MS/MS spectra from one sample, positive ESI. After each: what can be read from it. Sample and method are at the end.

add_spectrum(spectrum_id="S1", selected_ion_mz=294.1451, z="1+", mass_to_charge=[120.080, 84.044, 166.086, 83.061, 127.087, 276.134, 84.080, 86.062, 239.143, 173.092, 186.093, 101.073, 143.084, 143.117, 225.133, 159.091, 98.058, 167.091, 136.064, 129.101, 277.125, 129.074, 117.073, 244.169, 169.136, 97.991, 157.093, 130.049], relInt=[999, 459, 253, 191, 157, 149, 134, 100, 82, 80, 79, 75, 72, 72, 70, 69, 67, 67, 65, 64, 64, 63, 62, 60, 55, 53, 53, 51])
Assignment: Likely formula C14H19N3O4 ([M+H]+, ion C14H20N3O4+). Likely class: Carboxylic acids and derivatives. (p = 0.94). RT 2.0 min.
Structure candidates for C14H19N3O4 [M+H]+, most likely first: Gln-Phe, NC(=O)CCC(N)C(=O)NC(Cc1ccccc1)C(=O)O 0.23; NC(=O)C(Cc1ccccc1)NC(=O)CCC(N)C(=O)O 0.06; something else 0.71
Peaks: 83.061 C4H7N2+; 84.044 C4H6NO+; 84.080 C5H10N+; 120.080 C8H10N+; 127.087 C6H11N2O+; 129.101 C6H13N2O+; 130.049 C5H8NO3+; 143.117 C7H15N2O+; 159.091 C10H11N2+; 166.086 C9H12NO2+; 173.092 C7H13N2O3+; 276.134 C14H18N3O3+ loss of H2O

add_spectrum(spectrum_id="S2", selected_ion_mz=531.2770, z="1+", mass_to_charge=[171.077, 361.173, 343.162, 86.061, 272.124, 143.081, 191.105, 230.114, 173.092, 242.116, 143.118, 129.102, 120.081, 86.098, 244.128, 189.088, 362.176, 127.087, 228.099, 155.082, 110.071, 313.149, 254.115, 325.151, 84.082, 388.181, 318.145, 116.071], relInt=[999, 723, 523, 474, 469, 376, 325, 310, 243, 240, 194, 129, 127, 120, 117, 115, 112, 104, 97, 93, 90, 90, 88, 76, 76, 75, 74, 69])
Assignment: Likely formula C22H38N6O9 ([M+H]+, ion C22H39N6O9+). Likely class: Carboxylic acids and derivatives. (p = 0.94). RT 2.3 min.
Peaks: 84.082 C5H10N+; 86.061 C4H8NO+; 110.071 C5H8N3+; 116.071 C5H10NO2+; 120.081 C8H10N+; 127.087 C6H11N2O+; 129.102 C6H13N2O+; 143.081 C6H11N2O2+; 143.118 C7H15N2O+; 155.082 C7H11N2O2+; 171.077 C7H11N2O3+; 173.092 C7H13N2O3+; 191.105 C8H11N6+; 228.099 C9H14N3O4+; 230.114 C9H16N3O4+; 244.128 C8H16N6O3+•; 272.124 C11H18N3O5+; 313.149 C12H25O9+; 325.151 C14H21N4O5+; 361.173 C16H27NO8+•

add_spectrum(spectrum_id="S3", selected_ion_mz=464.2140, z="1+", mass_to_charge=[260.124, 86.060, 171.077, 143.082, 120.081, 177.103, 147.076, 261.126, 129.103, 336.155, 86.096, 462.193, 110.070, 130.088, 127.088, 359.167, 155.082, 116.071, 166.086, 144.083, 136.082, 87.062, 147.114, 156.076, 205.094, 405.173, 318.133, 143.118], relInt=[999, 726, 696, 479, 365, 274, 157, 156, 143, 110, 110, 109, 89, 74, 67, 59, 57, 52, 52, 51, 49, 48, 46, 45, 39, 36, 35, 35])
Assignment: Likely formula C21H29N5O7 ([M+H]+, ion C21H30N5O7+). (p = 0.94). RT 2.4 min.
Structure candidates for C21H29N5O7 [M+H]+, most likely first: CC(NC(=O)CN)C(=O)N1CC(O)CC1C(=O)NCC(=O)NC(Cc1ccccc1)C(=O)O (in silico) 0.11; something else 0.89
Peaks: 86.060 C4H8NO+; 86.096 C5H12N+; 116.071 C5H10NO2+; 120.081 C8H10N+; 127.088 C6H11N2O+; 129.103 C6H13N2O+; 143.082 C6H11N2O2+; 147.076 C5H11N2O3+; 147.114 C6H15N2O2+; 155.082 C7H11N2O2+; 156.076 C6H10N3O2+; 166.086 C9H12NO2+; 171.077 C7H11N2O3+; 177.103 C10H13N2O+; 260.124 C10H18N3O5+

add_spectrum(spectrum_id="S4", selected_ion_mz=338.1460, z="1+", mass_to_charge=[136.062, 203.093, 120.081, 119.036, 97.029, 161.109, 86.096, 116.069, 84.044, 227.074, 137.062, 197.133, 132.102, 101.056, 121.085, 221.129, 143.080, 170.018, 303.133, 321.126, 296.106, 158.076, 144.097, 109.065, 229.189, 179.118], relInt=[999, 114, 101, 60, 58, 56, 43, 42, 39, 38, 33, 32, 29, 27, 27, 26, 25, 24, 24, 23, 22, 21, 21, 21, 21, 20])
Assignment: Likely formula C14H19N5O5 ([M+H]+, ion C14H20N5O5+). Likely class: Purine nucleosides. (p = 1.00). RT 2.6 min.
Structure candidates for C14H19N5O5 [M+H]+, most likely first: CC(C)C(=O)OCC1OC(n2cnc3c(N)ncnc32)C(O)C1O 0.45; CCCC(=O)OCC1OC(n2cnc3c(N)ncnc32)C(O)C1O 0.25; CCCC(=O)OC1C(O)C(CO)OC1n1cnc2c(N)ncnc21 0.03; something else 0.27
Peaks: 86.096 C5H12N+; 97.029 C5H5O2+; 120.081 C8H10N+; 136.062 C5H6N5+; 203.093 C10H11N4O+

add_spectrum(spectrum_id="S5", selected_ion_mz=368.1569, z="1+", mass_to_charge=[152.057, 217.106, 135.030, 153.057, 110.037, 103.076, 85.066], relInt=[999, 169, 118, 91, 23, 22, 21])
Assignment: Likely formula C15H21N5O6 ([M+H]+, ion C15H22N5O6+). Likely class: Purine nucleosides. (p = 0.99). RT 2.8 min.
Structure candidates for C15H21N5O6 [M+H]+, most likely first: CC(C)CC(=O)Nc1nc2c(ncn2C2OC(CO)C(O)C2O)c(=O)[nH]1 (in silico) 0.13; CCC(C)C(=O)Nc1nc2c(ncn2C2OC(CO)C(O)C2O)c(=O)[nH]1 (in silico) 0.06; CCCCC(=O)Nc1nc2c(ncn2C2OC(CO)C(O)C2O)c(=O)[nH]1 (in silico) 0.04; something else 0.77
Peaks: 135.030 C5H3N4O+; 152.057 C5H6N5O+

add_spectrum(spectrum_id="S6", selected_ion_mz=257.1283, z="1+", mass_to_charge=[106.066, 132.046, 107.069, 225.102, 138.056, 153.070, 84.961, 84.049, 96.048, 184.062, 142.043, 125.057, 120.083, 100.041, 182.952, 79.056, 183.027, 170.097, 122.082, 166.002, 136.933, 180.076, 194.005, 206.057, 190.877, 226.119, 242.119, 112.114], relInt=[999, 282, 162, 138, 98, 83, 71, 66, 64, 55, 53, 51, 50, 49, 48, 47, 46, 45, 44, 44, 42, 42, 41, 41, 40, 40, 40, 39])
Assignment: Composition C15H17N2O2+; not identified further. (p = 0.91). RT 2.8 min.
Peaks: 106.066 C7H8N+; 153.070 C12H9+; 170.097 C12H12N+ loss of C3H5NO2; 225.102 C14H13N2O+ loss of CH4O

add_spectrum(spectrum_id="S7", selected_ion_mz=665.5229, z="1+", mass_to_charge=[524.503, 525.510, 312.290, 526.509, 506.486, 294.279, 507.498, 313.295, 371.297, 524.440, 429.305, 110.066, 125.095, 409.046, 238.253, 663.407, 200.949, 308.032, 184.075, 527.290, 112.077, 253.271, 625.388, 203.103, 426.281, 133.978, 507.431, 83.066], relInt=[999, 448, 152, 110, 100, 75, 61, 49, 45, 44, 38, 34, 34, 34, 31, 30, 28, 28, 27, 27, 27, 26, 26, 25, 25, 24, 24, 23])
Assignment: Likely formula C35H73N2O7P ([M+H]+, ion C35H74N2O7P+). Likely class: Organic phosphoric acids and derivatives. (p = 0.94). RT 6.7 min.
Peaks: 294.279 C19H36NO+; 312.290 C19H38NO2+; 524.503 C33H66NO3+

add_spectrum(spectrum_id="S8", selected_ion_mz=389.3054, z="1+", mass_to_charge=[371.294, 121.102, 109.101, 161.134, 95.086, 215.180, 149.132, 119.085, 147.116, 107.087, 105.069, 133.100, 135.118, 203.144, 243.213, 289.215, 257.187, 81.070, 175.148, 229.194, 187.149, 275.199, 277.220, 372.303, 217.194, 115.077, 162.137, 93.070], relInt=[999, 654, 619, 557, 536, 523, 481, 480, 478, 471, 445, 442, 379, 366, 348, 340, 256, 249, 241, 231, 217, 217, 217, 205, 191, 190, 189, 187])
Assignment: Composition C25H41O3+; not identified further. Likely class: Steroids and steroid derivatives. (p = 1.00). RT 6.7 min.
Structure candidates for C25H42O4 [M+H-H2O]+, most likely first: Methyl Deoxycholate, COC(=O)CCC(C)C1CCC2C3CCC4CC(O)CCC4(C)C3CC(O)C12C 0.23; COC1CCC2(C)C(CCC3C2CC(O)C2(C)C(C(C)CCC(=O)O)CCC32)C1 0.03; something else 0.74
Peaks: 81.070 C6H9+; 93.070 C7H9+; 95.086 C7H11+; 105.069 C8H9+; 107.087 C8H11+; 109.101 C8H13+; 119.085 C9H11+; 121.102 C9H13+; 133.100 C10H13+; 135.118 C10H15+; 149.132 C11H17+; 175.148 C13H19+; 187.149 C14H19+; 203.144 C14H19O+; 215.180 C16H23+; 371.294 C25H39O2+ loss of H2O; 372.303 C25H40O2+•

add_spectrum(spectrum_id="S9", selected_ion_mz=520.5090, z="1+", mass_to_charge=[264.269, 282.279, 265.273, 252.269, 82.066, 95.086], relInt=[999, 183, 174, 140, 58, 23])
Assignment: Composition C34H66NO2+; not identified further. Likely class: Sphingolipids. (p = 1.00). RT 6.8 min.
Peaks: 82.066 C5H8N+; 252.269 C17H34N+; 264.269 C18H34N+; 282.279 C18H36NO+

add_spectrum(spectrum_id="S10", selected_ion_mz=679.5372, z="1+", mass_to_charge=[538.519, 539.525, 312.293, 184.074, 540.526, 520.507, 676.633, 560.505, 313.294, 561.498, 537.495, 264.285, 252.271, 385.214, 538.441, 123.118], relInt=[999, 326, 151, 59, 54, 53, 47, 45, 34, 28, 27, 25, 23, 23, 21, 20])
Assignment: Composition C36H76N2O7P+; not identified further. Likely class: Organic phosphoric acids and derivatives. (p = 0.99). RT 6.9 min.
Peaks: 184.074 C5H15NO4P+; 538.519 C34H68NO3+

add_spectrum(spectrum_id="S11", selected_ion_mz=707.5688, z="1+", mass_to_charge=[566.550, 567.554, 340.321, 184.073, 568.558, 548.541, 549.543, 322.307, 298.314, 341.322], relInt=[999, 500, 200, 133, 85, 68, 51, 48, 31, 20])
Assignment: Composition C38H80N2O7P+; not identified further. Likely class: Organic phosphoric acids and derivatives. (p = 0.96). RT 7.0 min.
Peaks: 184.073 C5H15NO4P+; 340.321 C21H42NO2+; 548.541 C36H70NO2+; 566.550 C36H72NO3+

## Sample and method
Source: Bacteroides fragilis
Mass spectrometer: maXis
Extract: methanol
Strain: Bacteroides fragilis CL07T12C05
Medium: fecal culture medium with bile salts
Material: bacterial culture
Method: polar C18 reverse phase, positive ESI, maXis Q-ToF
Time: 72 h anaerobic incubation
Dataset: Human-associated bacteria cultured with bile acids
